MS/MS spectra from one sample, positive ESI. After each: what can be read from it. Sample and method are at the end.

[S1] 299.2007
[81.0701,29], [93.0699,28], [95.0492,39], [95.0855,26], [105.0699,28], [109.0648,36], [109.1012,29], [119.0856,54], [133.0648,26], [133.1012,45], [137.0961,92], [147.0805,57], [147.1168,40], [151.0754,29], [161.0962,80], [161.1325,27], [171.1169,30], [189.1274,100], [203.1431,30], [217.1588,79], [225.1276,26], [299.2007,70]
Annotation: Ion formula C20H27O2+; adduct and structure open. (p = 1.00). Elutes at 303 s.
Fragment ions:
- 299.2007 precursor
- 225.1276 C16H17O+ loss of C4H10O
- 217.1588 C15H21O+ loss of C5H6O
- 203.1431 C14H19O+ loss of C6H8O
- 189.1274 C13H17O+
- 171.1169 C13H15+
- 161.1325 C12H17+
- 161.0962 C11H13O+
- 151.0754 C9H11O2+
- 147.1168 C11H15+
- 147.0805 C10H11O+
- 137.0961 C9H13O+
- 133.0648 C9H9O+
- 119.0856 C9H11+
- 109.1012 C8H13+
- 109.0648 C7H9O+
- 105.0699 C8H9+
- 95.0855 C7H11+
- 95.0492 C6H7O+
- 93.0699 C7H9+
- 81.0701 C6H9+

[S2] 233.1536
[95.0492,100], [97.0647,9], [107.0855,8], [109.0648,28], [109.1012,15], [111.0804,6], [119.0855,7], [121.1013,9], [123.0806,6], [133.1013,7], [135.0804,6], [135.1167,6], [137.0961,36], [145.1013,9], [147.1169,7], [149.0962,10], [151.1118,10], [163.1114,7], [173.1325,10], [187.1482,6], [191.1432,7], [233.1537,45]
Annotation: Ion formula C15H21O2+; adduct and structure open. (p = 1.00). Elutes at 245 s.
Fragment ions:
- 233.1537 precursor
- 191.1432 C13H19O+ loss of C2H2O
- 187.1482 C14H19+ loss of CH2O2
- 173.1325 C13H17+ loss of C2H4O2
- 163.1114 C11H15O+ loss of C4H6O
- 151.1118 C10H15O+ loss of C5H6O
- 149.0962 C10H13O+ loss of C5H8O
- 147.1169 C11H15+ loss of C4H6O2
- 145.1013 C11H13+ loss of C4H8O2
- 137.0961 C9H13O+ loss of C6H8O
- 135.1167 C10H15+ loss of C5H6O2
- 135.0804 C9H11O+ loss of C6H10O
- 123.0806 C8H11O+
- 119.0855 C9H11+
- 111.0804 C7H11O+
- 109.1012 C8H13+
- 109.0648 C7H9O+
- 107.0855 C8H11+
- 97.0647 C6H9O+
- 95.0492 C6H7O+

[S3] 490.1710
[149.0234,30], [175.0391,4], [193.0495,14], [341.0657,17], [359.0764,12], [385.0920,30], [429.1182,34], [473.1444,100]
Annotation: Likely formula C24H24O10 ([M+NH4]+, ion C24H28NO10+). Class: Carboxylic acids and derivatives. (p = 0.98). Elutes at 242 s.
Structure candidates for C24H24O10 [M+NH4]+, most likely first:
- O=C1OCCOCCOC(=O)c2ccc(cc2)C(=O)OCCOCCOC(=O)c2ccc1cc2 (0.22)
- O=C1OCCOCCOC(=O)c2cccc(c2)C(=O)OCCOCCOC(=O)c2cccc1c2 (0.13)
- O=C1OCCOCCOC(=O)c2ccccc2C(=O)OCCOCCOC(=O)c2ccccc21 (0.05)
- other (0.60)
Fragment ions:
- 473.1444 C24H25O10+ loss of NH3
- 429.1182 C22H21O9+ loss of C2H7NO
- 385.0920 C20H17O8+
- 359.0764 C18H15O8+
- 341.0657 C18H13O7+
- 193.0495 C10H9O4+
- 175.0391 C10H7O3+
- 149.0234 C8H5O3+

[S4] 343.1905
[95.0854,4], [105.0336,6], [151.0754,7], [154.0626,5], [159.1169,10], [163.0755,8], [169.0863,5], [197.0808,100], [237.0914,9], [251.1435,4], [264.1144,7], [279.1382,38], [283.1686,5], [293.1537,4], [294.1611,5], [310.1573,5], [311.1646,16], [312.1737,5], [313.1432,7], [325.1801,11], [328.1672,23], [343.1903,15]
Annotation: Ion formula C21H27O4+; adduct and structure open. (p = 0.99). Elutes at 309 s.
Fragment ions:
- 343.1903 precursor
- 328.1672 C20H24O4+•
- 325.1801 C21H25O3+ loss of H2O
- 313.1432 C19H21O4+ loss of C2H6
- 311.1646 C20H23O3+ loss of CH4O
- 293.1537 C20H21O2+ loss of CH6O2
- 283.1686 C19H23O2+ loss of C2H4O2
- 279.1382 C19H19O2+ loss of C2H8O2
- 251.1435 C18H19O+ loss of C3H8O3
- 197.0808 C10H13O4+
- 169.0863 C9H13O3+
- 163.0755 C10H11O2+
- 159.1169 C12H15+
- 151.0754 C9H11O2+
- 105.0336 C7H5O+
- 95.0854 C7H11+

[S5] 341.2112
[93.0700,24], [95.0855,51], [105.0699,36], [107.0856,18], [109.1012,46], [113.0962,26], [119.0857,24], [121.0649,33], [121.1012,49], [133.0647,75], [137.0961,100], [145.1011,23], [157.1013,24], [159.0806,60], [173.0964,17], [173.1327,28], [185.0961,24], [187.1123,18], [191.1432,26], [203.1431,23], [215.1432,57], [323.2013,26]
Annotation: Ion formula C22H29O3+; adduct and structure open. (p = 1.00). Elutes at 297 s.
Fragment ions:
- 323.2013 C22H27O2+ loss of H2O
- 215.1432 C15H19O+
- 203.1431 C14H19O+
- 191.1432 C13H19O+
- 187.1123 C13H15O+
- 185.0961 C13H13O+
- 173.1327 C13H17+
- 173.0964 C12H13O+
- 159.0806 C11H11O+
- 157.1013 C12H13+
- 145.1011 C11H13+
- 137.0961 C9H13O+
- 133.0647 C9H9O+
- 121.0649 C8H9O+
- 119.0857 C9H11+
- 113.0962 C7H13O+
- 109.1012 C8H13+
- 107.0856 C8H11+
- 105.0699 C8H9+
- 95.0855 C7H11+
- 93.0700 C7H9+

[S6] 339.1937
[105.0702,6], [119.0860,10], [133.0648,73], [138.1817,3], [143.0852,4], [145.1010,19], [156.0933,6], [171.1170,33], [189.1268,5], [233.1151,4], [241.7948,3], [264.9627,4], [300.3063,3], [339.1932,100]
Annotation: Ion formula C20H28NaO3+; adduct and structure open. Another ion of the same compound would help confirm this. (p = 0.94). Elutes at 273 s.
Fragment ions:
- 339.1932 precursor
- 233.1151 C12H18NaO3+
- 189.1268 C13H17O+
- 171.1170 C13H15+
- 145.1010 C11H13+
- 143.0852 C11H11+
- 133.0648 C9H9O+
- 119.0860 C9H11+
- 105.0702 C8H9+

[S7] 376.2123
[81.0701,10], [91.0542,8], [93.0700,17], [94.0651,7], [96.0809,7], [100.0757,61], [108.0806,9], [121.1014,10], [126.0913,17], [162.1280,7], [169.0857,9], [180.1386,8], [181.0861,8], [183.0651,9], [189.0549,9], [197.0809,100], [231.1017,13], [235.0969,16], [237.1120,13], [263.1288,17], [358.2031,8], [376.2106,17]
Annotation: Best ion formula, uncertain: C21H30NO5+. (p = 0.88). Elutes at 288 s.
Fragment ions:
- 376.2106 precursor
- 263.1288 C15H19O4+
- 237.1120 C13H17O4+
- 235.0969 C13H15O4+
- 231.1017 C14H15O3+
- 197.0809 C10H13O4+
- 189.0549 C11H9O3+
- 183.0651 C9H11O4+
- 181.0861 C10H13O3+
- 180.1386 C11H18NO+
- 169.0857 C9H13O3+
- 162.1280 C11H16N+
- 126.0913 C7H12NO+
- 108.0806 C7H10N+
- 100.0757 C5H10NO+
- 96.0809 C6H10N+
- 94.0651 C6H8N+
- 93.0700 C7H9+
- 91.0542 C7H7+
- 81.0701 C6H9+

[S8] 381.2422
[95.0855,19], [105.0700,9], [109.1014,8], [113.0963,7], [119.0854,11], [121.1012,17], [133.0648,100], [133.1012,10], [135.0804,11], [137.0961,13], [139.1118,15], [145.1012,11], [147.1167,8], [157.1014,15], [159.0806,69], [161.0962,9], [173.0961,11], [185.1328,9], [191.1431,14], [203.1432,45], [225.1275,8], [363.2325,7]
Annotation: Ion formula C25H33O3+; adduct and structure open. Class: Prenol lipids. (p = 0.99). Elutes at 341 s.
Fragment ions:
- 363.2325 C25H31O2+ loss of H2O
- 225.1275 C16H17O+
- 203.1432 C14H19O+
- 191.1431 C13H19O+
- 185.1328 C14H17+
- 173.0961 C12H13O+
- 161.0962 C11H13O+
- 159.0806 C11H11O+
- 157.1014 C12H13+
- 147.1167 C11H15+
- 145.1012 C11H13+
- 139.1118 C9H15O+
- 137.0961 C9H13O+
- 135.0804 C9H11O+
- 133.0648 C9H9O+
- 119.0854 C9H11+
- 113.0963 C7H13O+
- 109.1014 C8H13+
- 105.0700 C8H9+
- 95.0855 C7H11+

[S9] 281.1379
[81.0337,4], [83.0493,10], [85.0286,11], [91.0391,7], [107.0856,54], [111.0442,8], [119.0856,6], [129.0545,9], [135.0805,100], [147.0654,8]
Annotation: Ion formula C15H21O5+; adduct and structure open. (p = 0.99). Elutes at 266 s.
Structure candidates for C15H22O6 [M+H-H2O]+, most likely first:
- Cc1ccc(C2OC(CO)C(O)C(C(O)CO)O2)cc1C (0.09)
- Cc1ccc(C2OCC(O)C(C(O)C(O)CO)O2)c(C)c1 (0.05)
- other (0.86)
Fragment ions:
- 147.0654 C6H11O4+
- 135.0805 C9H11O+
- 129.0545 C6H9O3+
- 119.0856 C9H11+
- 111.0442 C6H7O2+
- 107.0856 C8H11+
- 91.0391 C3H7O3+
- 85.0286 C4H5O2+
- 83.0493 C5H7O+
- 81.0337 C5H5O+

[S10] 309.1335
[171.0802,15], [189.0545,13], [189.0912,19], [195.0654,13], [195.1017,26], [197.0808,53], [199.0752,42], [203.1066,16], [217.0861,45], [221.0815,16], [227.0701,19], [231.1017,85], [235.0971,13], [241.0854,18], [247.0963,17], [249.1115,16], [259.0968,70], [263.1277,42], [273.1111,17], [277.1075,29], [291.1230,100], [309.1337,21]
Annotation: Likely formula C16H20O6 ([M+H]+, ion C16H21O6+). Class: Prenol lipids. (p = 0.96). Elutes at 224 s.
Structure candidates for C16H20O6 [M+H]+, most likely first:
- COC1=C(OC)C(=O)C(CCC2(C)CCC(=O)O2)=C(C)C1=O (0.30)
- COC1=C(OC)C(=O)C(CC=C(C)CCC(=O)O)=C(C)C1=O (0.17)
- COCC12C(=O)C(OC)=CC(=O)C1CC=C(C)C2CC(=O)O (0.09)
- C=CCC1=C(C(C)(C)CC(=O)O)C(=O)C(OC)=C(OC)C1=O (0.04)
- other (0.40)
Fragment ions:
- 309.1337 precursor
- 291.1230 C16H19O5+ loss of H2O
- 277.1075 C15H17O5+ loss of CH4O
- 263.1277 C15H19O4+ loss of CH2O2
- 259.0968 C15H15O4+ loss of CH6O2
- 249.1115 C14H17O4+ loss of C2H4O2
- 247.0963 C14H15O4+ loss of C2H6O2
- 241.0854 C15H13O3+ loss of CH8O3
- 235.0971 C13H15O4+ loss of C3H6O2
- 231.1017 C14H15O3+ loss of C2H6O3
- 227.0701 C14H11O3+ loss of C2H10O3
- 221.0815 C12H13O4+ loss of C4H8O2
- 217.0861 C13H13O3+ loss of C3H8O3
- 203.1066 C13H15O2+
- 199.0752 C13H11O2+
- 197.0808 C10H13O4+
- 195.1017 C11H15O3+
- 195.0654 C10H11O4+
- 189.0912 C12H13O2+
- 189.0545 C11H9O3+
- 171.0802 C12H11O+

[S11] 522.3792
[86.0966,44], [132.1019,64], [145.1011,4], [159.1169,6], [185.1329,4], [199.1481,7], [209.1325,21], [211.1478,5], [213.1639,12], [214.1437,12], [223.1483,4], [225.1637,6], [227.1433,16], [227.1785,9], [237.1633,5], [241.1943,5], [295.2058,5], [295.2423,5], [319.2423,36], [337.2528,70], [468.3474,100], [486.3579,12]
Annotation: Leucocholic acid, CC(C)CC(NC(=O)CCC(C)C1CCC2C3C(O)CC4CC(O)CCC4(C)C3CC(O)C12C)C(=O)O or a close isomer (C30H51NO6, [M+H]+). Class: Steroids and steroid derivatives. (p = 0.95). Elutes at 250 s.
Structure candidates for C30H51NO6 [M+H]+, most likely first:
- Leucocholic acid, CC(C)CC(NC(=O)CCC(C)C1CCC2C3C(O)CC4CC(O)CCC4(C)C3CC(O)C12C)C(=O)O (0.08)
- Ile-CA, CCC(C)C(NC(=O)CCC(C)C1CCC2C3C(O)CC4CC(O)CCC4(C)C3CC(O)C12C)C(=O)O (0.06)
- CC(CCC(=O)NCCCCCC(=O)O)C1CCC2C3C(O)CC4CC(O)CCC4(C)C3CC(O)C12C (0.06)
- CCC(C)C(NC(=O)CCC(C)C1CCC2C3CC(O)C4CC(O)CCC4(C)C3CC(O)C12C)C(=O)O (0.03)
- COC(=O)C(NC(=O)CCC(C)C1CCC2C3C(O)CC4CC(O)CCC4(C)C3CC(O)C12C)C(C)C (0.03)
- other (0.74)
Fragment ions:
- 486.3579 C30H48NO4+ loss of 2 H2O
- 468.3474 C30H46NO3+ loss of 3 H2O
- 241.1943 C18H25+
- 237.1633 C18H21+
- 227.1433 C16H19O+
- 225.1637 C17H21+
- 223.1483 C17H19+
- 214.1437 C11H20NO3+
- 213.1639 C16H21+
- 211.1478 C16H19+
- 209.1325 C16H17+
- 199.1481 C15H19+
- 185.1329 C14H17+
- 159.1169 C12H15+
- 145.1011 C11H13+
- 132.1019 C6H14NO2+
- 86.0966 C5H12N+

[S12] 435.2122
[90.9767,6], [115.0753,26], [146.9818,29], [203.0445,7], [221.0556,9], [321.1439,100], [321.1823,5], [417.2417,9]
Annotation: Likely formula C18H37O8P ([M+Na]+, ion C18H37NaO8P+). Class: Organic phosphoric acids and derivatives. (p = 0.97). Elutes at 294 s.
Structure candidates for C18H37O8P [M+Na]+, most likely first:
- bis(2-butoxyethyl) 2-(4-oxobutoxy)ethyl phosphate, CCCCOCCOP(=O)(OCCOCCCC)OCCOCCCC=O (0.11)
- CCCCOCCOP(=O)(OCCOCCCC)OCCOC(=O)CCC (in silico) (0.08)
- CCCCOCCOP(=O)(OCCOCCCC)OCCOC(=O)C(C)C (in silico) (0.03)
- other (0.78)
Fragment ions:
- 321.1823 C15H30O5P+
- 321.1439 C12H27NaO6P+
- 221.0556 C6H15NaO5P+
- 203.0445 C6H13NaO4P+
- 146.9818 C2H5NaO4P+
- 115.0753 C6H11O2+

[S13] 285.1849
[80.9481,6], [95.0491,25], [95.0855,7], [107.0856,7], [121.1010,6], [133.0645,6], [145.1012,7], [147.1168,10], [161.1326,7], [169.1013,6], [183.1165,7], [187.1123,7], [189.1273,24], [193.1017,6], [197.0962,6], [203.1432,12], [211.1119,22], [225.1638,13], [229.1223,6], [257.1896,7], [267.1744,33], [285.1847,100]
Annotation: Ion formula C19H25O2+; adduct and structure open. (p = 0.99). Elutes at 283 s.
Fragment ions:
- 285.1847 precursor
- 267.1744 C19H23O+ loss of H2O
- 257.1896 C18H25O+ loss of CO
- 229.1223 C15H17O2+ loss of C4H8
- 225.1638 C17H21+ loss of C2H4O2
- 211.1119 C15H15O+ loss of C4H10O
- 203.1432 C14H19O+ loss of C5H6O
- 197.0962 C14H13O+ loss of C5H12O
- 189.1273 C13H17O+ loss of C6H8O
- 187.1123 C13H15O+ loss of C6H10O
- 183.1165 C14H15+
- 169.1013 C13H13+
- 161.1326 C12H17+
- 147.1168 C11H15+
- 145.1012 C11H13+
- 133.0645 C9H9O+
- 107.0856 C8H11+
- 95.0855 C7H11+
- 95.0491 C6H7O+

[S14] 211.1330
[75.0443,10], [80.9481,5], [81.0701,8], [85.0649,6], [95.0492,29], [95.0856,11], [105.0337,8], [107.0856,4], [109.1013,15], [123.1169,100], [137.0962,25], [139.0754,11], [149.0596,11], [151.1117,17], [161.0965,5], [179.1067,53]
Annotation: Ion formula C12H19O3+; adduct and structure open. (p = 1.00). Elutes at 202 s.
Fragment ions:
- 179.1067 C11H15O2+ loss of CH4O
- 161.0965 C11H13O+ loss of CH6O2
- 151.1117 C10H15O+ loss of C2H4O2
- 149.0596 C9H9O2+ loss of C3H10O
- 139.0754 C8H11O2+ loss of C4H8O
- 137.0962 C9H13O+ loss of C3H6O2
- 123.1169 C9H15+ loss of C3H4O3
- 109.1013 C8H13+
- 107.0856 C8H11+
- 105.0337 C7H5O+
- 95.0856 C7H11+
- 95.0492 C6H7O+
- 85.0649 C5H9O+
- 81.0701 C6H9+
- 75.0443 C3H7O2+

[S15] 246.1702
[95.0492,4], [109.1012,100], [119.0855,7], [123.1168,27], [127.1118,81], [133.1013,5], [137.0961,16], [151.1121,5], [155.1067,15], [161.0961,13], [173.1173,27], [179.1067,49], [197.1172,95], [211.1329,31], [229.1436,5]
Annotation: Ion formula C12H24NO4+; adduct and structure open. Class: Keto acids and derivatives. (p = 1.00). Elutes at 203 s.
Fragment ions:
- 229.1436 C12H21O4+ loss of NH3
- 211.1329 C12H19O3+ loss of H2O + NH3
- 197.1172 C11H17O3+ loss of CH7NO
- 179.1067 C11H15O2+ loss of CH9NO2
- 173.1173 C9H17O3+ loss of C3H7NO
- 161.0961 C11H13O+ loss of CH11NO3
- 155.1067 C9H15O2+ loss of C3H9NO2
- 151.1121 C10H15O+ loss of C2H9NO3
- 137.0961 C9H13O+
- 127.1118 C8H15O+
- 123.1168 C9H15+
- 119.0855 C9H11+
- 109.1012 C8H13+
- 95.0492 C6H7O+

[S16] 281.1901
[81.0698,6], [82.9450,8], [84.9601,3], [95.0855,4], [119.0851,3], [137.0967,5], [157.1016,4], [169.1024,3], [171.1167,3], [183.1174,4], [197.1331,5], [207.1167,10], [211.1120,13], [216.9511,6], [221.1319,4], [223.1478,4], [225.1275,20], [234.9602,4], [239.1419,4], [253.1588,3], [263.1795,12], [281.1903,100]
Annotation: Ion formula C20H25O+; adduct and structure open. (p = 0.99). Elutes at 302 s.
Fragment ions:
- 281.1903 precursor
- 263.1795 C20H23+ loss of H2O
- 253.1588 C18H21O+ loss of C2H4
- 225.1275 C16H17O+ loss of C4H8
- 223.1478 C17H19+ loss of C3H6O
- 221.1319 C17H17+ loss of C3H8O
- 211.1120 C15H15O+ loss of C5H10
- 207.1167 C16H15+ loss of C4H10O
- 197.1331 C15H17+ loss of C5H8O
- 183.1174 C14H15+ loss of C6H10O
- 171.1167 C13H15+
- 157.1016 C12H13+
- 137.0967 C9H13O+
- 119.0851 C9H11+
- 95.0855 C7H11+
- 81.0698 C6H9+

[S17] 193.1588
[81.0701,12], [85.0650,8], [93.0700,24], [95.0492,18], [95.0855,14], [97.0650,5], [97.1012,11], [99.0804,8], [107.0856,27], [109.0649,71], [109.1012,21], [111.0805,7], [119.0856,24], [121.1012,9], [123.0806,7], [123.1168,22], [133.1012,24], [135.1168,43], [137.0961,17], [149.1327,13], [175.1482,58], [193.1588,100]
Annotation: Ion formula C13H21O+; adduct and structure open. (p = 1.00). Elutes at 297 s.
Structure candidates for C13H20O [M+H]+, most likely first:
- Ionone, CC(=O)C=CC1C(C)=CCCC1(C)C (0.39)
- pseudoionone, CC(=O)C=CC=C(C)CCC=C(C)C (0.10)
- 7-methyl-4-propan-2-yl-1,3,3a,4,5,7a-hexahydroinden-2-one, CC1=CCC(C(C)C)C2CC(=O)CC12 (0.04)
- other (0.47)
Fragment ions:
- 193.1588 precursor
- 175.1482 C13H19+ loss of H2O
- 149.1327 C11H17+ loss of C2H4O
- 137.0961 C9H13O+ loss of C4H8
- 135.1168 C10H15+ loss of C3H6O
- 123.1168 C9H15+ loss of C4H6O
- 123.0806 C8H11O+ loss of C5H10
- 119.0856 C9H11+ loss of C4H10O
- 111.0805 C7H11O+ loss of C6H10
- 109.1012 C8H13+ loss of C5H8O
- 109.0649 C7H9O+ loss of C6H12
- 107.0856 C8H11+ loss of C5H10O
- 99.0804 C6H11O+ loss of C7H10
- 97.1012 C7H13+ loss of C6H8O
- 97.0650 C6H9O+ loss of C7H12
- 95.0855 C7H11+ loss of C6H10O
- 95.0492 C6H7O+ loss of C7H14
- 93.0700 C7H9+
- 85.0650 C5H9O+
- 81.0701 C6H9+

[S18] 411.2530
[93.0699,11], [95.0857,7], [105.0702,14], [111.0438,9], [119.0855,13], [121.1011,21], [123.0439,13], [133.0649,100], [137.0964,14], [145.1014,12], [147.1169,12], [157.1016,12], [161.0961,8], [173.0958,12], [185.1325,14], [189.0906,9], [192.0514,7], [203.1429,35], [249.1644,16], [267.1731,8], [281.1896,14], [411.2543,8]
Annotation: Ion formula C26H35O4+; adduct and structure open. (p = 0.95). Elutes at 308 s.
Fragment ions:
- 411.2543 precursor
- 281.1896 C20H25O+
- 249.1644 C19H21+
- 203.1429 C14H19O+
- 189.0906 C12H13O2+
- 185.1325 C14H17+
- 173.0958 C12H13O+
- 161.0961 C11H13O+
- 157.1016 C12H13+
- 147.1169 C11H15+
- 145.1014 C11H13+
- 137.0964 C9H13O+
- 133.0649 C9H9O+
- 123.0439 C7H7O2+
- 119.0855 C9H11+
- 111.0438 C6H7O2+
- 105.0702 C8H9+
- 95.0857 C7H11+
- 93.0699 C7H9+

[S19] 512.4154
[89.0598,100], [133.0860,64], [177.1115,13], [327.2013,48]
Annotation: Likely formula C26H54O8 ([M+NH4]+, ion C26H58NO8+). Class: Organooxygen compounds. (p = 0.96). Elutes at 337 s.
Structure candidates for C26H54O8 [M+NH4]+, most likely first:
- Dodecylheptaglycol, CCCCCCCCCCCCOCCOCCOCCOCCOCCOCCOCCO (0.30)
- CCCCCCCCCCC(C)OCCOCCOCCOCCOCCOCCOCCO (in silico) (0.05)
- other (0.65)
Fragment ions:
- 327.2013 C14H31O8+
- 177.1115 C8H17O4+
- 89.0598 C4H9O2+

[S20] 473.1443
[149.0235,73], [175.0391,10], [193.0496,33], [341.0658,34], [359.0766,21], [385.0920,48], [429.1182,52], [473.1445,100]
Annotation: Ion formula C24H25O10+; adduct and structure open. Class: Carboxylic acids and derivatives. (p = 0.96). Elutes at 242 s.
Fragment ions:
- 473.1445 precursor
- 429.1182 C22H21O9+ loss of C2H4O
- 385.0920 C20H17O8+ loss of C4H8O2
- 359.0766 C18H15O8+
- 341.0658 C18H13O7+
- 193.0496 C10H9O4+
- 175.0391 C10H7O3+
- 149.0235 C8H5O3+

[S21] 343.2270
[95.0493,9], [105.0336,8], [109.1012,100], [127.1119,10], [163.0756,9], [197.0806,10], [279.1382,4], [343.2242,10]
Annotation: Ion formula C22H31O3+; adduct and structure open. (p = 1.00). Elutes at 293 s.
Fragment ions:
- 343.2242 precursor
- 163.0756 C10H11O2+
- 127.1119 C8H15O+
- 109.1012 C8H13+
- 105.0336 C7H5O+
- 95.0493 C6H7O+

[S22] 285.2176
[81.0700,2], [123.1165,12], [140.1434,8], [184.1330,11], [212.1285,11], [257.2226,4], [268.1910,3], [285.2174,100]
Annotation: Best ion formula, uncertain: C15H29N2O3+. (p = 0.81). Elutes at 51 s.
Fragment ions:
- 285.2174 precursor
- 268.1910 C15H26NO3+ loss of NH3
- 257.2226 C14H29N2O2+ loss of CO
- 212.1285 C11H18NO3+ loss of C4H11N
- 184.1330 C10H18NO2+
- 140.1434 C9H18N+
- 123.1165 C9H15+
- 81.0700 C6H9+

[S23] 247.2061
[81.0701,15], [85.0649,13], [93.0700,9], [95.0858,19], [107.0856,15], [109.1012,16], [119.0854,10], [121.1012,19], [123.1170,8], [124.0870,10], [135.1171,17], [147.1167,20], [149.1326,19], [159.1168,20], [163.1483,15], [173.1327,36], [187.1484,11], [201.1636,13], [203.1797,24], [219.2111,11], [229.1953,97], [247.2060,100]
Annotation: Ion formula C17H27O+; adduct and structure open. (p = 1.00). Elutes at 284 s.
Fragment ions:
- 247.2060 precursor
- 229.1953 C17H25+ loss of H2O
- 219.2111 C16H27+ loss of CO
- 203.1797 C15H23+ loss of C2H4O
- 201.1636 C15H21+ loss of C2H6O
- 187.1484 C14H19+ loss of C3H8O
- 173.1327 C13H17+ loss of C4H10O
- 163.1483 C12H19+ loss of C5H8O
- 159.1168 C12H15+ loss of C5H12O
- 149.1326 C11H17+ loss of C6H10O
- 147.1167 C11H15+
- 135.1171 C10H15+
- 123.1170 C9H15+
- 119.0854 C9H11+
- 109.1012 C8H13+
- 107.0856 C8H11+
- 95.0858 C7H11+
- 93.0700 C7H9+
- 85.0649 C5H9O+
- 81.0701 C6H9+

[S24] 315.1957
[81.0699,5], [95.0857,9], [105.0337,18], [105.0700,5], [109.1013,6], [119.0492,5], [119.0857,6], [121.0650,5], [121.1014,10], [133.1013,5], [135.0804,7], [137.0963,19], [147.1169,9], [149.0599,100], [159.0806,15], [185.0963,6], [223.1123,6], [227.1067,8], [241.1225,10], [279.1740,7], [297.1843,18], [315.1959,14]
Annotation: Ion formula C20H27O3+; adduct and structure open. (p = 1.00). Elutes at 282 s.
Fragment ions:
- 315.1959 precursor
- 297.1843 C20H25O2+ loss of H2O
- 279.1740 C20H23O+ loss of 2 H2O
- 241.1225 C16H17O2+ loss of C4H10O
- 227.1067 C15H15O2+ loss of C5H12O
- 185.0963 C13H13O+
- 159.0806 C11H11O+
- 149.0599 C9H9O2+
- 147.1169 C11H15+
- 137.0963 C9H13O+
- 135.0804 C9H11O+
- 121.0650 C8H9O+
- 119.0857 C9H11+
- 119.0492 C8H7O+
- 109.1013 C8H13+
- 105.0700 C8H9+
- 105.0337 C7H5O+
- 95.0857 C7H11+
- 81.0699 C6H9+

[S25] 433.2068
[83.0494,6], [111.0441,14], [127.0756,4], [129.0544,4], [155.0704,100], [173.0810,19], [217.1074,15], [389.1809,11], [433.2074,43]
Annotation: Ion formula C20H33O10+; adduct and structure open. Class: Carboxylic acids and derivatives. (p = 0.94). Elutes at 219 s.
Fragment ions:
- 433.2074 precursor
- 389.1809 C18H29O9+ loss of C2H4O
- 217.1074 C10H17O5+
- 173.0810 C8H13O4+
- 155.0704 C8H11O3+
- 129.0544 C6H9O3+
- 127.0756 C7H11O2+
- 111.0441 C6H7O2+
- 83.0494 C5H7O+

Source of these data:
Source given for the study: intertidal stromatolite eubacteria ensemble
MS platform: Q Exactive
Preparation in this study: Stromatolite extracts and Combiflash C18 fractions analysed by LC-MS/MS on a Q Exactive.
Run details: setting: intertidal pool
Title: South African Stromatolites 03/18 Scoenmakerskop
